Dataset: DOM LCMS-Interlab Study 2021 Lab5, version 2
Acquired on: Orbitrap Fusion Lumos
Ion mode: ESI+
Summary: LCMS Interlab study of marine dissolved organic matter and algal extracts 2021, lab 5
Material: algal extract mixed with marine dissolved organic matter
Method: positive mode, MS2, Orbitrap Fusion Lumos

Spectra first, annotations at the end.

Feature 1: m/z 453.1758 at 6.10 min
109.0646(0.21) "C7H9O+"
243.1012(0.23) "C15H15O3+"
255.1013(0.24) "C16H15O3+"
259.0963(0.22) "C15H15O4+"
269.1172(0.28) "C17H17O3+"
283.0964(0.27)
287.1277(0.27) "C17H19O4+"
297.1120(0.24)
315.1228(0.42) "C18H19O5+"
329.1380(0.30) "C19H21O5+"
333.1329(0.21) "C18H21O6+"
343.1176(0.32) "C19H19O6+"
343.1535(0.24) "C20H23O5+"
357.1333(0.24) "C20H21O6+"
361.1281(0.21) "C19H21O7+"
375.1440(0.48) "C20H23O7+"
385.1277(0.25) "C21H21O7+"
393.1547(0.22) "C20H25O8+"
403.1391(0.47) "C21H23O8+"
421.1525(0.21)
435.1682(0.30)
453.1761(1.00) "C22H29O10+ (precursor)"
Feature 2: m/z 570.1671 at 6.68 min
85.0282(0.06) "C4H5O2+"
103.0388(0.88) "C4H7O3+"
113.0232(1.00) "C5H5O3+"
131.0339(0.21) "C5H7O4+"
163.0601(0.19) "C6H11O5+"
201.0393(0.02)
229.0344(0.02)
243.0500(0.36) "C10H11O7+"
261.0605(0.15) "C10H13O8+"
293.0868(0.13) "C11H17O9+"
359.0612(0.03)
391.0871(0.08) "C15H19O12+"
423.1132(0.03)
475.1958(0.02)
485.1797(0.02)
503.1908(0.02)
517.2066(0.02)
521.1660(0.02)
521.2021(0.02)
535.1797(0.02)
535.2172(0.04)
553.2274(0.02)
Feature 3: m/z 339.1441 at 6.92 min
109.0646(0.42) "C7H9O+"
159.0803(0.54) "C11H11O+"
173.0958(0.55) "C12H13O+"
187.0751(0.45) "C12H11O2+"
191.1064(0.46) "C12H15O2+"
201.0908(0.67) "C13H13O2+"
203.1064(0.42) "C13H15O2+"
205.0858(0.48) "C12H13O3+"
215.0701(0.38)
215.1065(0.35) "C14H15O2+"
219.1013(1.00) "C13H15O3+"
229.0857(0.46) "C14H13O3+"
233.0807(0.42) "C13H13O4+"
233.1170(0.58) "C14H17O3+"
247.0962(0.77) "C14H15O4+"
261.1119(0.88) "C15H17O4+"
275.0912(0.39) "C15H15O5+"
279.1224(0.79) "C15H19O5+"
279.1383(0.44)
289.1069(0.36) "C16H17O5+"
307.1173(0.52) "C16H19O6+"
339.1419(0.61) "C17H23O7+ (precursor)"
Feature 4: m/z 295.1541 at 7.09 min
107.0854(0.32) "C8H11+"
119.0854(0.29) "C9H11+"
131.0854(0.30) "C10H11+"
133.1011(0.27) "C10H13+"
147.0803(0.27) "C10H11O+"
153.0910(0.45) "C9H13O2+"
161.0961(0.39) "C11H13O+"
175.0753(0.53) "C11H11O2+"
175.1117(0.42) "C12H15O+"
177.0909(1.00) "C11H13O2+"
189.0910(0.37) "C12H13O2+"
203.1067(0.71) "C13H15O2+"
205.0860(0.71) "C12H13O3+"
217.0859(0.30) "C13H13O3+"
217.1223(0.38) "C14H17O2+"
221.1172(0.56) "C13H17O3+"
235.0965(0.37) "C13H15O4+"
235.1123(0.28)
235.1329(0.56) "C14H19O3+"
237.1121(0.29) "C13H17O4+"
263.1279(0.32) "C15H19O4+"
295.1539(0.78) "C16H23O5+ (precursor)"
Feature 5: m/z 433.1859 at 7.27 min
239.1062(0.08) "C16H15O2+"
253.1222(0.09) "C17H17O2+"
267.1377(0.08) "C18H19O2+"
295.1328(0.13) "C19H19O3+"
299.1275(0.08) "C18H19O4+"
309.1485(0.12) "C20H21O3+"
313.1432(0.11) "C19H21O4+"
323.1277(0.12) "C20H19O4+"
327.1222(0.09) "C19H19O5+"
327.1590(0.10) "C20H23O4+"
341.1380(0.12) "C20H21O5+"
355.1537(0.18) "C21H23O5+"
369.1701(0.08) "C22H25O5+"
373.1279(0.08) "C20H21O7+"
373.1645(0.17) "C21H25O6+"
383.1490(0.12) "C22H23O6+"
387.1803(0.15) "C22H27O6+"
401.1236(0.09)
401.1597(0.20) "C22H25O7+"
415.1753(0.21) "C23H27O7+"
415.2117(0.13)
433.1847(1.00) "C23H29O8+ (precursor)"
Feature 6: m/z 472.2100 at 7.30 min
95.0488(0.14) "C6H7O+"
107.0488(0.41) "C7H7O+"
155.0699(0.25) "C8H11O3+"
171.0801(0.63) "C12H11O+"
173.0957(0.27) "C12H13O+"
197.0957(0.73) "C14H13O+"
211.1114(0.43) "C15H15O+"
215.1061(0.18) "C14H15O2+"
221.0956(0.22) "C16H13O+"
241.0622(0.19) "C12H14ClO3+"
247.0881(1.00) "C15H16ClO+"
265.0985(0.33) "C15H18ClO2+"
347.1640(0.19) "C20H26ClNO2+•"
363.1435(0.14) "C16H26ClNO6+•"
365.1744(0.24) "C20H28ClNO3+•"
377.1594(0.17) "C17H28ClNO6+•"
401.1521(0.22)
405.1548(0.22) "C18H28ClNO7+•"
419.1626(0.43) "C23H28ClO5+"
423.1642(0.29)
437.1776(0.26)
455.1896(0.23)
Feature 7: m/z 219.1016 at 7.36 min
55.0178(0.14) "C3H3O+"
79.0540(0.12) "C6H7+"
81.0697(0.22) "C6H9+"
91.0540(0.23) "C7H7+"
105.0697(0.19) "C8H9+"
111.0439(0.27)
117.0696(0.20) "C9H9+"
119.0853(0.16) "C9H11+"
125.0595(0.12)
131.0854(0.47) "C10H11+"
135.0439(0.25) "C8H7O2+"
145.0647(0.20)
145.1010(0.39) "C11H13+"
159.0803(0.54) "C11H11O+"
159.1167(0.41)
163.0752(0.14) "C10H11O2+"
173.0959(0.35) "C12H13O+"
173.1323(0.14)
177.0908(0.23) "C11H13O2+"
191.1065(0.44) "C12H15O2+"
201.0909(0.21) "C13H13O2+"
219.1014(1.00) "C13H15O3+ (precursor)"
Feature 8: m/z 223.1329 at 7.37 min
81.0697(0.30) "C6H9+"
91.0541(0.20) "C7H7+"
93.0698(0.40) "C7H9+"
97.0646(0.25) "C6H9O+"
107.0854(0.33) "C8H11+"
109.0647(0.18) "C7H9O+"
117.0697(0.18) "C9H9+"
121.0647(0.25) "C8H9O+"
121.1011(0.24) "C9H13+"
125.0596(0.34) "C7H9O2+"
131.0855(0.24) "C10H11+"
135.0804(0.39) "C9H11O+"
135.1167(0.20) "C10H15+"
145.1011(0.38) "C11H13+"
149.0596(0.19) "C9H9O2+"
149.0960(0.45) "C10H13O+"
163.0752(0.43) "C10H11O2+"
163.1117(0.63) "C11H15O+"
177.1273(0.37) "C12H17O+"
191.1065(0.71) "C12H15O2+"
205.1222(0.39) "C13H17O2+"
223.1326(1.00) "C13H19O3+ (precursor)"
Feature 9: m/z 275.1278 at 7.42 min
119.0853(0.19) "C9H11+"
131.0853(0.17) "C10H11+"
143.0854(0.18) "C11H11+"
145.1010(0.24) "C11H13+"
155.0855(0.17) "C12H11+"
159.0804(0.26) "C11H11O+"
159.1167(0.24) "C12H15+"
169.1011(0.21) "C13H13+"
173.0960(0.35) "C12H13O+"
187.0752(0.28) "C12H11O2+"
187.1116(0.42) "C13H15O+"
197.0960(0.20) "C14H13O+"
201.0909(0.32) "C13H13O2+"
201.1273(0.27) "C14H17O+"
215.0702(0.26) "C13H11O3+"
215.1066(0.75) "C14H15O2+"
215.1431(0.25)
229.1221(0.31) "C15H17O2+"
233.1171(0.28) "C14H17O3+"
243.1015(0.23) "C15H15O3+"
257.1171(0.24) "C16H17O3+"
275.1277(1.00) "C16H19O4+ (precursor)"
Feature 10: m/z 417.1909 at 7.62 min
237.1273(0.09) "C17H17O+"
251.1431(0.08) "C18H19O+"
269.1169(0.09) "C17H17O3+"
279.1379(0.10) "C19H19O2+"
283.1330(0.09) "C18H19O3+"
297.1120(0.09) "C18H17O4+"
297.1485(0.13) "C19H21O3+"
311.1274(0.12) "C19H19O4+"
311.1641(0.10) "C20H23O3+"
325.1434(0.12) "C20H21O4+"
325.1795(0.08) "C21H25O3+"
339.1591(0.17) "C21H23O4+"
343.1540(0.10) "C20H23O5+"
357.1331(0.11) "C20H21O6+"
357.1697(0.20) "C21H25O5+"
367.1537(0.11) "C22H23O5+"
371.1856(0.12) "C22H27O5+"
385.1289(0.10)
385.1649(0.19) "C22H25O6+"
399.1803(0.20) "C23H27O6+"
399.2167(0.11)
417.1901(1.00) "C23H29O7+ (precursor)"
Feature 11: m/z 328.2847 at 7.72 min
81.0697(0.04)
95.0853(0.13) "C7H11+"
97.1009(0.07) "C7H13+"
123.0803(0.05) "C8H11O+"
140.1069(0.27) "C8H14NO+"
172.1332(1.00) "C9H18NO2+"
173.0962(0.04)
223.1115(0.04)
227.1065(0.04)
233.1173(0.04)
241.1223(0.05)
251.1281(0.03)
255.1016(0.04)
269.0812(0.03)
269.1175(0.05)
269.1538(0.04)
279.1229(0.03)
283.1331(0.04)
283.1697(0.03)
311.1282(0.03)
311.1487(0.04)
328.2850(0.06) "C19H38NO3+ (precursor)"
Feature 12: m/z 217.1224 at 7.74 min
91.0541(0.18) "C7H7+"
93.0697(0.10) "C7H9+"
105.0697(0.22) "C8H9+"
119.0854(0.14) "C9H11+"
129.0698(0.26) "C10H9+"
131.0854(0.12) "C10H11+"
133.0647(0.16) "C9H9O+"
133.1011(0.22) "C10H13+"
142.0776(0.11) "C11H10+•"
143.0854(0.27) "C11H11+"
145.1011(0.10) "C11H13+"
147.0804(0.10) "C10H11O+"
157.0648(0.12) "C11H9O+"
157.1011(0.61) "C12H13+"
161.0961(0.15) "C11H13O+"
171.0803(0.11) "C12H11O+"
171.1167(0.42) "C13H15+"
175.1116(0.13) "C12H15O+"
189.0909(0.14) "C12H13O2+"
189.1273(0.19) "C13H17O+"
199.1117(0.28) "C14H15O+"
217.1222(1.00) "C14H17O2+ (precursor)"
Feature 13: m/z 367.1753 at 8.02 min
173.0960(0.73) "C12H13O+"
187.0752(0.54) "C12H11O2+"
187.1117(0.83) "C13H15O+"
201.0909(0.56) "C13H13O2+"
215.1067(1.00) "C14H15O2+"
229.0859(0.77)
229.1223(0.74) "C15H17O2+"
233.1173(0.63) "C14H17O3+"
243.1015(0.72)
243.1378(0.60) "C16H19O2+"
247.0963(0.56) "C14H15O4+"
247.1330(0.68) "C15H19O3+"
257.1172(0.80) "C16H17O3+"
261.1121(0.68) "C15H17O4+"
271.1326(0.53) "C17H19O3+"
275.1277(0.82) "C16H19O4+"
289.1435(0.86) "C17H21O4+"
307.1333(0.56)
307.1535(0.91) "C17H23O5+"
317.1385(0.78) "C18H21O5+"
335.1488(1.00) "C18H23O6+"
367.1729(0.84) "C19H27O7+ (precursor)"
Feature 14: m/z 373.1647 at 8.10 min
211.1116(0.15) "C15H15O+"
225.1273(0.13) "C16H17O+"
239.1065(0.15) "C16H15O2+"
239.1430(0.13) "C17H19O+"
253.1223(0.21) "C17H17O2+"
267.1380(0.17) "C18H19O2+"
281.1170(0.19) "C18H17O3+"
281.1537(0.15) "C19H21O2+"
285.1487(0.16) "C18H21O3+"
295.1330(0.20) "C19H19O3+"
299.1279(0.15) "C18H19O4+"
299.1643(0.10) "C19H23O3+"
313.1069(0.10) "C18H17O5+"
313.1434(0.29) "C19H21O4+"
313.1799(0.18)
327.1591(0.16) "C20H23O4+"
327.1953(0.12)
341.1384(0.22) "C20H21O5+"
341.1749(0.14)
355.1539(0.16) "C21H23O5+"
355.1906(0.21)
373.1642(1.00) "C21H25O6+ (precursor)"
Feature 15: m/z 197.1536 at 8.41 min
55.0177(0.35) "C3H3O+"
57.0334(1.00) "C3H5O+"
67.0540(0.49) "C5H7+"
79.0540(0.38) "C6H7+"
81.0696(0.42) "C6H9+"
91.0540(0.43) "C7H7+"
95.0853(0.44) "C7H11+"
105.0697(0.29) "C8H9+"
107.0853(0.36) "C8H11+"
109.0646(0.34) "C7H9O+"
109.1010(0.38) "C8H13+"
119.0853(0.56) "C9H11+"
123.0802(0.53) "C8H11O+"
137.0596(0.31)
137.0960(0.49) "C9H13O+"
141.0696(0.44)
154.0775(0.41)
155.0854(0.53)
167.0855(0.31)
169.1011(0.69)
182.0725(0.27)
182.1089(0.59)
Feature 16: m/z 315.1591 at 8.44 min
95.0851(0.13) "C7H11+"
157.1007(0.14) "C12H13+"
159.1163(0.13) "C12H15+"
181.1006(0.13) "C14H13+"
185.0955(0.15) "C13H13O+"
195.1163(0.16) "C15H15+"
199.1111(0.18) "C14H15O+"
209.1320(0.16) "C16H17+"
213.0904(0.16) "C14H13O2+"
213.1268(0.21) "C15H17O+"
223.1113(0.13) "C16H15O+"
227.1059(0.21) "C15H15O2+"
227.1424(0.17) "C16H19O+"
237.1267(0.16) "C17H17O+"
241.1216(0.26) "C16H17O2+"
255.1009(0.30) "C16H15O3+"
255.1373(0.45) "C17H19O2+"
269.1529(0.21) "C18H21O2+"
283.1323(0.21) "C18H19O3+"
287.1634(0.14) "C18H23O3+"
297.1478(0.23) "C19H21O3+"
315.1583(1.00) "C19H23O4+ (precursor)"
Feature 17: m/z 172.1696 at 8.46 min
55.0541(0.01) "C4H7+"
57.0697(0.17) "C4H9+"
60.0442(0.11) "C2H6NO+"
67.0540(0.03) "C5H7+"
71.9291(0.01)
72.0441(0.02) "C3H6NO+"
89.9397(0.02)
102.0912(0.02) "C5H12NO+"
107.9502(0.03)
109.1009(0.03) "C8H13+"
116.1068(0.16) "C6H14NO+"
125.9608(0.02)
129.0651(0.03)
129.0698(0.02)
130.0730(0.02)
130.1589(0.09) "C8H20N+"
130.9662(0.05)
144.0887(0.03)
148.9768(0.04)
157.0647(0.02)
157.0966(0.05)
172.1695(1.00) "C10H22NO+ (precursor)"
Feature 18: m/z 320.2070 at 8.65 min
85.0282(0.27) "C4H5O2+"
91.0540(0.11) "C7H7+"
97.1010(0.25) "C7H13+"
107.0854(0.16) "C8H11+"
109.0283(0.11) "C6H5O2+"
113.0231(0.16) "C5H5O3+"
125.0959(0.42) "C8H13O+"
133.1010(0.45) "C10H13+"
135.0803(0.13) "C9H11O+"
151.1116(0.20) "C10H15O+"
153.0909(0.19) "C9H13O2+"
161.0960(0.31) "C11H13O+"
179.1065(0.51)
189.0909(0.24) "C12H13O2+"
193.1221(0.09) "C12H17O2+"
203.1277(0.82) "C10H19O4+"
207.1015(0.69) "C12H15O3+"
211.1328(0.66) "C12H19O3+"
225.1120(0.52) "C12H17O4+"
239.1277(1.00) "C13H19O4+"
243.1590(0.75) "C13H23O4+"
271.1540(0.18) "C14H23O5+"
Feature 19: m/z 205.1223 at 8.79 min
79.0540(0.10) "C6H7+"
81.0696(0.11) "C6H9+"
91.0540(0.14) "C7H7+"
93.0697(0.11) "C7H9+"
95.0489(0.07)
105.0697(0.14) "C8H9+"
107.0853(0.10) "C8H11+"
117.0696(0.17) "C9H9+"
119.0853(0.11) "C9H11+"
121.0646(0.08) "C8H9O+"
131.0854(0.24) "C10H11+"
133.1010(0.08) "C10H13+"
135.0803(0.09) "C9H11O+"
145.0646(0.12) "C10H9O+"
145.1010(0.36) "C11H13+"
149.0960(0.07) "C10H13O+"
159.1167(0.32) "C12H15+"
163.0752(0.07) "C10H11O2+"
163.1116(0.09) "C11H15O+"
177.1272(0.38) "C12H17O+"
187.1116(0.13) "C13H15O+"
205.1222(1.00) "C13H17O2+ (precursor)"
Feature 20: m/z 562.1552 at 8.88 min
83.0490(0.04) "C5H7O+"
83.0854(0.05) "C6H11+"
95.0490(0.04) "C6H7O+"
95.0854(0.07) "C7H11+"
96.0806(0.33) "C6H10N+"
97.0647(0.10) "C6H9O+"
109.1011(0.06) "C8H13+"
114.0913(0.07) "C6H12NO+"
121.1011(0.05) "C9H13+"
139.1117(0.05) "C9H15O+"
349.0779(0.05)
413.0492(0.03) "C20H13O10+"
430.0759(0.04) "C20H16NO10+"
431.0606(0.04) "C20H15O11+"
446.1077(0.10) "C21H20NO10+"
474.1025(0.51) "C22H20NO11+"
492.1128(0.05) "C22H22NO12+"
498.1383(0.04) "C25H24NO10+"
516.1495(0.04) "C25H26NO11+"
526.1335(0.13) "C26H24NO11+"
544.1442(0.79) "C26H26NO12+"
562.1545(1.00) "C26H28NO13+ (precursor)"

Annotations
1 (453.1758): Composition C22H29O10+; not identified further. (p = 1.00)
2 (570.1671): Likely formula C21H28O17 ([M+NH4]+, ion C21H32NO17+).
3 (339.1441): Likely formula C17H22O7 ([M+H]+, ion C17H23O7+). (p = 0.94)
4 (295.1541): Composition C16H23O5+; not identified further.
5 (433.1859): Likely formula C23H28O8 ([M+H]+, ion C23H29O8+).
6 (472.2100): Composition C23H35ClNO7+; not identified further. (p = 0.91)
7 (219.1016): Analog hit: Psilostachyin B | C=C1C(=O)OC2C1CCC(C)=C1CCC(=O)OC12C | [M+H-H2O]+ | delta -26.0157 | -C2H2. (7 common, 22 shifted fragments) Ion formula C13H15O3+. The link is tentative.
8 (223.1329): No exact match. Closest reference: parthenolide, C=C1C(=O)OC2C1CCC(C)=CCCC1(C)OC21 ([M+H]+ 249.1485), shifted by -26.0157 (-C2H2). (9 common, 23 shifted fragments) Ion C13H19O3+, neutral C13H18O3. Treat the relationship as a lead only.
9 (275.1278): Composition C16H19O4+; not identified further. (p = 1.00)
10 (417.1909): Likely formula C23H28O7 ([M+H]+, ion C23H29O7+). (p = 0.81)
11 (328.2847): Composition C19H38NO3+; not identified further. (p = 1.00)
12 (217.1224): Composition C14H17O2+; not identified further. (p = 1.00)
13 (367.1753): Likely formula C19H26O7 ([M+H]+, ion C19H27O7+). (p = 0.92)
14 (373.1647): Composition C21H25O6+; not identified further. (p = 1.00)
15 (197.1536): Composition C12H21O2+; not identified further.
16 (315.1591): Composition C19H23O4+; not identified further. (p = 1.00)
17 (172.1696): Likely formula C10H21NO ([M+H]+, ion C10H22NO+). Likely class: Carboxylic acids and derivatives.
Ranked candidates for C10H21NO [M+H]+: N,N-Dibutylacetamide, CCCCN(CCCC)C(C)=O (41%); something else (59%)
18 (320.2070): Likely formula C15H26O6 ([M+NH4]+, ion C15H30NO6+). (p = 0.99)
19 (205.1223): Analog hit: parthenolide | C=C1C(=O)OC2C1CCC(C)=CCCC1(C)OC21 | [M+H-H2O]+ | delta -26.0157 | -C2H2. (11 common, 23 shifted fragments) Ion formula C13H17O2+. The formula is firmer than the structure.
20 (562.1552): Ion C26H28NO13+; neutral C26H27NO13, RDBE 14; structure open.
